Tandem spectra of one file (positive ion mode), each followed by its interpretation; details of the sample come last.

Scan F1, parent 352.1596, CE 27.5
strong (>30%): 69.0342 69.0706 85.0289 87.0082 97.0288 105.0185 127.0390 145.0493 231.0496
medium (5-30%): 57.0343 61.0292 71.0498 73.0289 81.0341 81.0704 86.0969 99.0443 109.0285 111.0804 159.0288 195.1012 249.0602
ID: Ion C14H26NO9+, likely [M+NH4]+ of C14H22O9; structure open. Estimated probability 0.99.
Possible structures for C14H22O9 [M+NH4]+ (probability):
  CC(C)=CCOC1OC(COC(=O)CC(=O)O)C(O)C(O)C1O (in silico) 0.10
  C=CC(C)(C)OC1OC(COC(=O)CC(=O)O)C(O)C(O)C1O (in silico) 0.04
  other 0.86
Assigned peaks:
  57.0343: C3H5O+
  61.0292: C2H5O2+
  69.0342: C4H5O+
  69.0706: C5H9+
  71.0498: C4H7O+
  73.0289: C3H5O2+
  81.0341: C5H5O+
  81.0704: C6H9+
  85.0289: C4H5O2+
  87.0082: C3H3O3+
  97.0288: C5H5O2+
  99.0443: C5H7O2+
  105.0185: C3H5O4+
  109.0285: C6H5O2+
  111.0804: C7H11O+
  127.0390: C6H7O3+
  145.0493: C6H9O4+
  159.0288: C6H7O5+
  195.1012: C11H15O3+
  249.0602: C9H13O8+

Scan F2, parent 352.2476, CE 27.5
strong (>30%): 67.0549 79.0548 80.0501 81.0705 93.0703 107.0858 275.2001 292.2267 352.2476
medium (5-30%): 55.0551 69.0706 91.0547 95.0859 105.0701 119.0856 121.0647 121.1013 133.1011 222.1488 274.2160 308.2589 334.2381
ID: Composition C20H34NO4+; not identified further. Estimated probability 0.99.
Assigned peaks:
  55.0551: C4H7+
  67.0549: C5H7+
  69.0706: C5H9+
  79.0548: C6H7+
  80.0501: C5H6N+
  81.0705: C6H9+
  91.0547: C7H7+
  93.0703: C7H9+
  95.0859: C7H11+
  105.0701: C8H9+
  107.0858: C8H11+
  119.0856: C9H11+
  121.0647: C8H9O+
  121.1013: C9H13+
  133.1011: C10H13+
  222.1488: C13H20NO2+
  274.2160: C18H28NO+
  275.2001: C18H27O2+
  292.2267: C18H30NO2+
  308.2589: C19H34NO2+
  334.2381: C20H32NO3+
  352.2476: precursor

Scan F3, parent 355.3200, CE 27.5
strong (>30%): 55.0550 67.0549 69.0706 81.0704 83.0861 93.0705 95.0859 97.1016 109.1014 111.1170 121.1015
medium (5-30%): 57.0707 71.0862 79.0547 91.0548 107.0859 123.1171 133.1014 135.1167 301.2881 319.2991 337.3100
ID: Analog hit: FA 22:1 | [M+H]+ | delta +15.9949 | +O. 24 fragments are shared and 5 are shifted. Formula C22H42O3, [M+H]+. Probably an extra oxygen (hydroxylated or oxidized form); the site is not known. The link is tentative.
Assigned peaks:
  55.0550: C4H7+
  57.0707: C4H9+
  67.0549: C5H7+
  69.0706: C5H9+
  71.0862: C5H11+
  79.0547: C6H7+
  81.0704: C6H9+
  83.0861: C6H11+
  93.0705: C7H9+
  95.0859: C7H11+
  97.1016: C7H13+
  107.0859: C8H11+
  109.1014: C8H13+
  111.1170: C8H15+
  121.1015: C9H13+
  123.1171: C9H15+
  135.1167: C10H15+
  319.2991: C22H39O+
  337.3100: C22H41O2+

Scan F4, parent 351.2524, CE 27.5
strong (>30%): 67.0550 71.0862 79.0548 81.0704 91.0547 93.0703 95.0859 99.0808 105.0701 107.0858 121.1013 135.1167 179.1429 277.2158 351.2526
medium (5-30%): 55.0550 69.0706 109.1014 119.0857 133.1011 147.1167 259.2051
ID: Composition C21H35O4+; not identified further. Estimated probability 1.00.
Assigned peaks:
  55.0550: C4H7+
  67.0550: C5H7+
  69.0706: C5H9+
  71.0862: C5H11+
  79.0548: C6H7+
  81.0704: C6H9+
  91.0547: C7H7+
  93.0703: C7H9+
  95.0859: C7H11+
  99.0808: C6H11O+
  105.0701: C8H9+
  107.0858: C8H11+
  109.1014: C8H13+
  119.0857: C9H11+
  121.1013: C9H13+
  133.1011: C10H13+
  135.1167: C10H15+
  147.1167: C11H15+
  179.1429: C12H19O+
  259.2051: C18H27O+
  277.2158: C18H29O2+
  351.2526: precursor

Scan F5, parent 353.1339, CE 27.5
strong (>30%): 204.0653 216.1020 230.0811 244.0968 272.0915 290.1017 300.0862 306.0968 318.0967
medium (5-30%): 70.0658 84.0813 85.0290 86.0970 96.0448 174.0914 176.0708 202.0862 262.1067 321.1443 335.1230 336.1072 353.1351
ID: Ion formula probably C16H21N2O7+. Estimated probability 0.59.
Assigned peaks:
  70.0658: C4H8N+
  84.0813: C5H10N+
  85.0290: C4H5O2+
  86.0970: C5H12N+
  96.0448: C5H6NO+
  174.0914: C11H12NO+
  176.0708: C10H10NO2+
  202.0862: C12H12NO2+
  204.0653: C11H10NO3+
  216.1020: C13H14NO2+
  230.0811: C13H12NO3+
  244.0968: C14H14NO3+
  262.1067: C14H16NO4+
  272.0915: C15H14NO4+
  290.1017: C15H16NO5+
  300.0862: C16H14NO5+
  306.0968: C15H16NO6+
  318.0967: C16H16NO6+
  335.1230: C16H19N2O6+
  336.1072: C16H18NO7+
  353.1351: precursor

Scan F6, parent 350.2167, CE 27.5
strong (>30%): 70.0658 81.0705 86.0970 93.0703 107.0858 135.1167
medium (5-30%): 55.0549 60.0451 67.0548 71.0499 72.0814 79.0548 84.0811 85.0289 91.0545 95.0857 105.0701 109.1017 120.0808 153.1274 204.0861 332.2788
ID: Composition C16H32NO7+; not identified further. Likely class: Prenol lipids. Estimated probability 1.00.
Assigned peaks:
  55.0549: C4H7+
  67.0548: C5H7+
  71.0499: C4H7O+
  79.0548: C6H7+
  81.0705: C6H9+
  85.0289: C4H5O2+
  91.0545: C7H7+
  93.0703: C7H9+
  95.0857: C7H11+
  105.0701: C8H9+
  107.0858: C8H11+
  109.1017: C8H13+
  135.1167: C10H15+
  153.1274: C10H17O+
  204.0861: C8H14NO5+

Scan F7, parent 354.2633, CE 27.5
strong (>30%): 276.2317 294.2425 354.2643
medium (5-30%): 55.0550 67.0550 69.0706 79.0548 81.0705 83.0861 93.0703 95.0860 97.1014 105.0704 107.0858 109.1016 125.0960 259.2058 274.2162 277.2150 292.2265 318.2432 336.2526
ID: Composition C20H36NO4+; not identified further. Estimated probability 1.00.
Assigned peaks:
  55.0550: C4H7+
  67.0550: C5H7+
  69.0706: C5H9+
  79.0548: C6H7+
  81.0705: C6H9+
  83.0861: C6H11+
  93.0703: C7H9+
  95.0860: C7H11+
  97.1014: C7H13+
  105.0704: C8H9+
  107.0858: C8H11+
  109.1016: C8H13+
  125.0960: C8H13O+
  259.2058: C18H27O+
  274.2162: C18H28NO+
  276.2317: C18H30NO+
  292.2265: C18H30NO2+
  294.2425: C18H32NO2+
  318.2432: C20H32NO2+
  336.2526: C20H34NO3+
  354.2643: precursor

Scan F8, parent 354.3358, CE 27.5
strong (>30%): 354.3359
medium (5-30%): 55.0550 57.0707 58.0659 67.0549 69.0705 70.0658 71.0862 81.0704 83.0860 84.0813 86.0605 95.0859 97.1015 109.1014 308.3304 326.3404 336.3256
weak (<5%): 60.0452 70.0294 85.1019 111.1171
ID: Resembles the [M+H]+ spectrum of SPB 17:1;O2 (m/z 286.2741); the precursor differs by +C5H8. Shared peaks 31, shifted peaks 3. Formula C22H43NO2, [M+H]+. Treat the relationship as a lead only.
Assigned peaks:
  55.0550: C4H7+
  57.0707: C4H9+
  60.0452: C2H6NO+
  67.0549: C5H7+
  69.0705: C5H9+
  70.0658: C4H8N+
  71.0862: C5H11+
  81.0704: C6H9+
  83.0860: C6H11+
  84.0813: C5H10N+
  85.1019: C6H13+
  86.0605: C4H8NO+
  95.0859: C7H11+
  97.1015: C7H13+
  109.1014: C8H13+
  111.1171: C8H15+
  336.3256: C22H42NO+
  354.3359: precursor

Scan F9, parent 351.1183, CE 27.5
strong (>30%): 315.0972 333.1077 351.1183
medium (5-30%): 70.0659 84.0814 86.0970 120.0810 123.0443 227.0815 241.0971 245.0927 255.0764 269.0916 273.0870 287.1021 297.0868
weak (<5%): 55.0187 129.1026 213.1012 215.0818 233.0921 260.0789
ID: Ion C16H19N2O7+, likely [M+H]+ of C16H18N2O7; structure open. Estimated probability 0.86.
Assigned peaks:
  55.0187: C3H3O+
  70.0659: C4H8N+
  84.0814: C5H10N+
  86.0970: C5H12N+
  120.0810: C8H10N+
  123.0443: C7H7O2+
  129.1026: C6H13N2O+
  215.0818: C12H11N2O2+
  227.0815: C13H11N2O2+
  233.0921: C12H13N2O3+
  241.0971: C14H13N2O2+
  245.0927: C13H13N2O3+
  255.0764: C14H11N2O3+
  269.0916: C15H13N2O3+
  273.0870: C14H13N2O4+
  287.1021: C15H15N2O4+
  297.0868: C16H13N2O4+
  315.0972: C16H15N2O5+
  333.1077: C16H17N2O6+
  351.1183: precursor

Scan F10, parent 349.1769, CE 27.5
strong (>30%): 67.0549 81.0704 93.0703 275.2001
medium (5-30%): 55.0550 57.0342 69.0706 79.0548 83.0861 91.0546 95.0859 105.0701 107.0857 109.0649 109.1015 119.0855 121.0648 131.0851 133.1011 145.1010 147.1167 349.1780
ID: Ion C18H30KO4+, likely [M+K]+ of C18H30O4; structure open. Estimated probability 0.95.
Assigned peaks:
  55.0550: C4H7+
  57.0342: C3H5O+
  67.0549: C5H7+
  69.0706: C5H9+
  79.0548: C6H7+
  81.0704: C6H9+
  83.0861: C6H11+
  91.0546: C7H7+
  93.0703: C7H9+
  95.0859: C7H11+
  105.0701: C8H9+
  107.0857: C8H11+
  109.0649: C7H9O+
  109.1015: C8H13+
  119.0855: C9H11+
  121.0648: C8H9O+
  131.0851: C10H11+
  133.1011: C10H13+
  145.1010: C11H13+
  147.1167: C11H15+
  275.2001: C18H27O2+
  349.1780: precursor

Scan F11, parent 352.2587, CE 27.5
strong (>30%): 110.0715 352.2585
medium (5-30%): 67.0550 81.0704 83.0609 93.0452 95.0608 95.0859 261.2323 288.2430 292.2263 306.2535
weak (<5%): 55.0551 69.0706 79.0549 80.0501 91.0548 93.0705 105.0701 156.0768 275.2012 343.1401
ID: Ion C19H34N3O3+, likely [M+H]+ of C19H33N3O3; structure open. Estimated probability 0.96.
Possible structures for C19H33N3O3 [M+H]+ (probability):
  3-(1H-imidazol-5-yl)-2-(tridecanoylamino)propanoic acid, CCCCCCCCCCCCC(=O)NC(Cc1cnc[nH]1)C(=O)O (in silico) 0.12
  His-C13:0, CCCCCCCCCCCCC(=O)NC(Cc1ncc[nH]1)C(=O)O 0.06
  other 0.82
Assigned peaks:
  55.0551: C4H7+
  67.0550: C5H7+
  69.0706: C5H9+
  79.0549: C6H7+
  80.0501: C5H6N+
  81.0704: C6H9+
  83.0609: C4H7N2+
  91.0548: C7H7+
  93.0452: C5H5N2+
  93.0705: C7H9+
  95.0608: C5H7N2+
  95.0859: C7H11+
  110.0715: C5H8N3+
  156.0768: C6H10N3O2+
  261.2323: C17H29N2+
  275.2012: C18H27O2+
  288.2430: C18H30N3+
  292.2263: C18H30NO2+
  306.2535: C18H32N3O+
  352.2585: precursor

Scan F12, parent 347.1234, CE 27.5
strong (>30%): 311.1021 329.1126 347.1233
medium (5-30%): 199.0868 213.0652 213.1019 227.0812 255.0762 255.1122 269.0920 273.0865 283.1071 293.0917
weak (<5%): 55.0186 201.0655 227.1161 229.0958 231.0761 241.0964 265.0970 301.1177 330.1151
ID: Ion C17H19N2O6+, likely [M+H]+ of C17H18N2O6; structure open. Estimated probability 0.87.
Possible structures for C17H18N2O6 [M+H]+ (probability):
  O=Cc1cc(CCC(=O)O)c(Cc2[nH]c(C=O)cc2CCC(=O)O)[nH]1 0.20
  other 0.80
Assigned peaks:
  55.0186: C3H3O+
  199.0868: C12H11N2O+
  201.0655: C11H9N2O2+
  213.0652: C12H9N2O2+
  213.1019: C13H13N2O+
  227.0812: C13H11N2O2+
  231.0761: C12H11N2O3+
  255.0762: C14H11N2O3+
  255.1122: C15H15N2O2+
  265.0970: C16H13N2O2+
  269.0920: C15H13N2O3+
  273.0865: C14H13N2O4+
  283.1071: C16H15N2O3+
  293.0917: C17H13N2O3+
  301.1177: C16H17N2O4+
  311.1021: C17H15N2O4+
  329.1126: C17H17N2O5+
  347.1233: precursor

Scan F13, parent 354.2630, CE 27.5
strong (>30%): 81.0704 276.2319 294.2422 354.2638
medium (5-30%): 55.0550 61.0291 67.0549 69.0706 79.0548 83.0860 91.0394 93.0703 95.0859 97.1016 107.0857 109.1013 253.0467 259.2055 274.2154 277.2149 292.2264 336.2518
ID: Composition C20H36NO4+; not identified further. Estimated probability 1.00.
Assigned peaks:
  55.0550: C4H7+
  61.0291: C2H5O2+
  67.0549: C5H7+
  69.0706: C5H9+
  79.0548: C6H7+
  81.0704: C6H9+
  83.0860: C6H11+
  91.0394: C3H7O3+
  93.0703: C7H9+
  95.0859: C7H11+
  97.1016: C7H13+
  107.0857: C8H11+
  109.1013: C8H13+
  259.2055: C18H27O+
  276.2319: C18H30NO+
  292.2264: C18H30NO2+
  294.2422: C18H32NO2+
  354.2638: precursor

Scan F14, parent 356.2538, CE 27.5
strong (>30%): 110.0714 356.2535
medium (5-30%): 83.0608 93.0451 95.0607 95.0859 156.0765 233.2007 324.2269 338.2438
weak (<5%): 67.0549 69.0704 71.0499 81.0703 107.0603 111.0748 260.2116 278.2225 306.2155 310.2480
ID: Level 3: related to the [M+H]+ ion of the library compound, CCCCCCCCCCCC(=O)NC(Cc1c[nH]cn1)C(=O)O, with +H2O (+18.0106 Da). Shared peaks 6, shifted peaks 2. Ion formula C18H34N3O4+. The link is tentative.
Assigned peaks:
  67.0549: C5H7+
  81.0703: C6H9+
  83.0608: C4H7N2+
  93.0451: C5H5N2+
  95.0607: C5H7N2+
  95.0859: C7H11+
  110.0714: C5H8N3+
  156.0765: C6H10N3O2+
  310.2480: C17H32N3O2+
  338.2438: C18H32N3O3+
  356.2535: precursor

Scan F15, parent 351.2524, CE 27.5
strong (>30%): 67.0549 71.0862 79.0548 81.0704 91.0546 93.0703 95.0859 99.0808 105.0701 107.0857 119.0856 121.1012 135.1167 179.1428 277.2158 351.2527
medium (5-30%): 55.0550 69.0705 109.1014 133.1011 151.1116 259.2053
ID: Composition C21H35O4+; not identified further. Estimated probability 1.00.
Assigned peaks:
  55.0550: C4H7+
  67.0549: C5H7+
  69.0705: C5H9+
  71.0862: C5H11+
  79.0548: C6H7+
  81.0704: C6H9+
  91.0546: C7H7+
  93.0703: C7H9+
  95.0859: C7H11+
  99.0808: C6H11O+
  105.0701: C8H9+
  107.0857: C8H11+
  109.1014: C8H13+
  119.0856: C9H11+
  121.1012: C9H13+
  133.1011: C10H13+
  135.1167: C10H15+
  151.1116: C10H15O+
  179.1428: C12H19O+
  259.2053: C18H27O+
  277.2158: C18H29O2+
  351.2527: precursor

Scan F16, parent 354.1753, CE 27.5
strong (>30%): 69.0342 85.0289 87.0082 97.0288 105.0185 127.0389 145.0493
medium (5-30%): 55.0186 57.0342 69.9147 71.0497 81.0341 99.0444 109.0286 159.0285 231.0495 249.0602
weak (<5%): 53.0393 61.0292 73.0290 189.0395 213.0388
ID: Ion C14H28NO9+, likely [M+NH4]+ of C14H24O9; structure open. Likely class: Fatty Acyls. Estimated probability 0.98.
Possible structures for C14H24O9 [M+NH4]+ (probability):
  CC(C)CCOC1OC(COC(=O)CC(=O)O)C(O)C(O)C1O (in silico) 0.07
  CCCCCOC1OC(COC(=O)CC(=O)O)C(O)C(O)C1O (in silico) 0.05
  other 0.88
Assigned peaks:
  53.0393: C4H5+
  55.0186: C3H3O+
  57.0342: C3H5O+
  61.0292: C2H5O2+
  69.0342: C4H5O+
  71.0497: C4H7O+
  81.0341: C5H5O+
  85.0289: C4H5O2+
  87.0082: C3H3O3+
  97.0288: C5H5O2+
  99.0444: C5H7O2+
  105.0185: C3H5O4+
  109.0286: C6H5O2+
  127.0389: C6H7O3+
  145.0493: C6H9O4+
  159.0285: C6H7O5+
  189.0395: C7H9O6+

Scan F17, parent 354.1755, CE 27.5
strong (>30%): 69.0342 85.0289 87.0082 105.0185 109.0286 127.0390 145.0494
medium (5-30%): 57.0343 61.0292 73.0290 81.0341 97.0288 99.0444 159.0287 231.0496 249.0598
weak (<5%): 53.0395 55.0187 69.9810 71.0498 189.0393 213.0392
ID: Ion C14H28NO9+, likely [M+NH4]+ of C14H24O9; structure open. Likely class: Fatty Acyls. Estimated probability 0.98.
Possible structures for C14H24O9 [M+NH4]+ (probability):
  CC(C)CCOC1OC(COC(=O)CC(=O)O)C(O)C(O)C1O (in silico) 0.07
  CCCCCOC1OC(COC(=O)CC(=O)O)C(O)C(O)C1O (in silico) 0.05
  other 0.88
Assigned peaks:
  53.0395: C4H5+
  55.0187: C3H3O+
  57.0343: C3H5O+
  61.0292: C2H5O2+
  69.0342: C4H5O+
  71.0498: C4H7O+
  73.0290: C3H5O2+
  81.0341: C5H5O+
  85.0289: C4H5O2+
  87.0082: C3H3O3+
  97.0288: C5H5O2+
  99.0444: C5H7O2+
  105.0185: C3H5O4+
  109.0286: C6H5O2+
  127.0390: C6H7O3+
  145.0494: C6H9O4+
  159.0287: C6H7O5+

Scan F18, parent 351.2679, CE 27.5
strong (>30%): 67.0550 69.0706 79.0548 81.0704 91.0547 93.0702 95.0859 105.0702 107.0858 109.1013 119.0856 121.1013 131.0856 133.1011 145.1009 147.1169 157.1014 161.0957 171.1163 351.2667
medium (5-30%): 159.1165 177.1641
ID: Composition C25H35O+; not identified further. Likely class: Prenol lipids. Estimated probability 1.00.
Assigned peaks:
  67.0550: C5H7+
  69.0706: C5H9+
  79.0548: C6H7+
  81.0704: C6H9+
  91.0547: C7H7+
  93.0702: C7H9+
  95.0859: C7H11+
  105.0702: C8H9+
  107.0858: C8H11+
  109.1013: C8H13+
  119.0856: C9H11+
  121.1013: C9H13+
  131.0856: C10H11+
  133.1011: C10H13+
  145.1009: C11H13+
  147.1169: C11H15+
  157.1014: C12H13+
  159.1165: C12H15+
  161.0957: C11H13O+
  171.1163: C13H15+
  177.1641: C13H21+
  351.2667: precursor

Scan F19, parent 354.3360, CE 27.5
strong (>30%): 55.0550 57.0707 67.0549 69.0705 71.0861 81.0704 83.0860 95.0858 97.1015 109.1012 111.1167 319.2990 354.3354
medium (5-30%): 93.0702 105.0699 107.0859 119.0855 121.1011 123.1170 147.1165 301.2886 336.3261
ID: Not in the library, but it fragments like FA 22:1 amide offset by +15.9949 = +O. 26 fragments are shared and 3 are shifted. Likely C22H43NO2, observed as [M+H]+. The scaffold is a hypothesis.
Assigned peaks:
  55.0550: C4H7+
  57.0707: C4H9+
  67.0549: C5H7+
  69.0705: C5H9+
  71.0861: C5H11+
  81.0704: C6H9+
  83.0860: C6H11+
  93.0702: C7H9+
  95.0858: C7H11+
  97.1015: C7H13+
  107.0859: C8H11+
  109.1012: C8H13+
  111.1167: C8H15+
  121.1011: C9H13+
  123.1170: C9H15+
  319.2990: C22H39O+
  354.3354: precursor

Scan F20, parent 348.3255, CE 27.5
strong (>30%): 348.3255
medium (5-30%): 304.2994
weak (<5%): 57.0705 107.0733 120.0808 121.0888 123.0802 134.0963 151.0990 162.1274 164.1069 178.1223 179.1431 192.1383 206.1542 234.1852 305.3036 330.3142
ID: Composition C23H42NO+; not identified further. Likely class: Pyridines and derivatives. Estimated probability 0.96.
Assigned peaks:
  107.0733: C7H9N+•
  120.0808: C8H10N+
  123.0802: C8H11O+
  134.0963: C9H12N+
  151.0990: C9H13NO+•
  164.1069: C10H14NO+
  178.1223: C11H16NO+
  179.1431: C12H19O+
  206.1542: C13H20NO+
  304.2994: C21H38N+
  348.3255: precursor

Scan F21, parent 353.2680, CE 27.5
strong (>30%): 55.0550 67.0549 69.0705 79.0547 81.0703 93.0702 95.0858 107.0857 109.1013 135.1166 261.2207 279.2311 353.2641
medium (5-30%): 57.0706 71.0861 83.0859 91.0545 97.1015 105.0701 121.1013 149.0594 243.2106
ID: Tentative: MG 18:3 (C21H36O4, [M+H]+). The chain is known only by its carbons and double bonds. Compound class: monoacylglycerol.
Assigned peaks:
  55.0550: C4H7+
  57.0706: C4H9+
  67.0549: C5H7+
  69.0705: C5H9+
  79.0547: C6H7+
  81.0703: C6H9+
  83.0859: C6H11+
  91.0545: C7H7+
  93.0702: C7H9+
  95.0858: C7H11+
  97.1015: C7H13+
  105.0701: C8H9+
  107.0857: C8H11+
  109.1013: C8H13+
  121.1013: C9H13+
  135.1166: C10H15+
  243.2106: C18H27+
  261.2207: C18H29O+

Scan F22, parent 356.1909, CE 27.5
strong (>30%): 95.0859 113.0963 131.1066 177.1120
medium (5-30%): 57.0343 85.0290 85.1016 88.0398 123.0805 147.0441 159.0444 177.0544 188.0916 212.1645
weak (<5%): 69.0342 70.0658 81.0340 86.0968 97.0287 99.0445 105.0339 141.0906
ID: Ion C14H30NO9+, likely [M+NH4]+ of C14H26O9; structure open. Estimated probability 0.95.
Assigned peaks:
  57.0343: C3H5O+
  69.0342: C4H5O+
  85.0290: C4H5O2+
  85.1016: C6H13+
  95.0859: C7H11+
  113.0963: C7H13O+
  123.0805: C8H11O+
  131.1066: C7H15O2+
  141.0906: C8H13O2+
  147.0441: C9H7O2+
  159.0444: C10H7O2+
  177.0544: C10H9O3+
  177.1120: C8H17O4+
  188.0916: C8H14NO4+
  212.1645: C12H22NO2+

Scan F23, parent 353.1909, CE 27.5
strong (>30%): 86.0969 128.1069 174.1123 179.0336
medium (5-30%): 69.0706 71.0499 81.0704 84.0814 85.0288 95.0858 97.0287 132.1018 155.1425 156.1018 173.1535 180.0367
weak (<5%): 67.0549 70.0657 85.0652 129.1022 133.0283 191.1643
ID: Ion C14H29N2O8+, likely [M+NH4]+ of C14H25NO8; structure open. Likely class: Carboxylic acids and derivatives. Estimated probability 0.93.
Assigned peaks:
  67.0549: C5H7+
  69.0706: C5H9+
  70.0657: C4H8N+
  71.0499: C4H7O+
  81.0704: C6H9+
  84.0814: C5H10N+
  85.0288: C4H5O2+
  86.0969: C5H12N+
  95.0858: C7H11+
  97.0287: C5H5O2+
  128.1069: C7H14NO+
  132.1018: C6H14NO2+
  155.1425: C10H19O+
  156.1018: C8H14NO2+
  173.1535: C10H21O2+
  174.1123: C8H16NO3+
  179.0336: C9H7O4+
  191.1643: C10H23O3+

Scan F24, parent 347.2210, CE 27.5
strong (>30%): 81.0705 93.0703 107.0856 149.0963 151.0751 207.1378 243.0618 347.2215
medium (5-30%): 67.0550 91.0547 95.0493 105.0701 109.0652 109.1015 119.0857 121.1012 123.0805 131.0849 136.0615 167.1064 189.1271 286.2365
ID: Composition C21H31O4+; not identified further. Estimated probability 1.00.
Assigned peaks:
  67.0550: C5H7+
  81.0705: C6H9+
  91.0547: C7H7+
  93.0703: C7H9+
  95.0493: C6H7O+
  105.0701: C8H9+
  107.0856: C8H11+
  109.0652: C7H9O+
  109.1015: C8H13+
  119.0857: C9H11+
  121.1012: C9H13+
  123.0805: C8H11O+
  131.0849: C10H11+
  149.0963: C10H13O+
  151.0751: C9H11O2+
  167.1064: C10H15O2+
  189.1271: C13H17O+
  207.1378: C13H19O2+
  347.2215: precursor

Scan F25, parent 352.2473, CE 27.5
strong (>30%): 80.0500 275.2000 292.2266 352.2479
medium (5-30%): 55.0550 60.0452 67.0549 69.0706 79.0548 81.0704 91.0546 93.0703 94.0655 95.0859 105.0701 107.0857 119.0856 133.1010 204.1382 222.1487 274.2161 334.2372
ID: Composition C20H34NO4+; not identified further. Estimated probability 0.99.
Assigned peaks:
  55.0550: C4H7+
  60.0452: C2H6NO+
  67.0549: C5H7+
  69.0706: C5H9+
  79.0548: C6H7+
  80.0500: C5H6N+
  81.0704: C6H9+
  91.0546: C7H7+
  93.0703: C7H9+
  94.0655: C6H8N+
  95.0859: C7H11+
  105.0701: C8H9+
  107.0857: C8H11+
  119.0856: C9H11+
  133.1010: C10H13+
  204.1382: C13H18NO+
  222.1487: C13H20NO2+
  274.2161: C18H28NO+
  275.2000: C18H27O2+
  292.2266: C18H30NO2+
  334.2372: C20H32NO3+
  352.2479: precursor

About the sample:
Source given for the study: Coriandrum sativum
Acquired on: Q Exactive
Data set: Reference metabolome of Coriandrum sativum, several tissues, redundant spectra removed
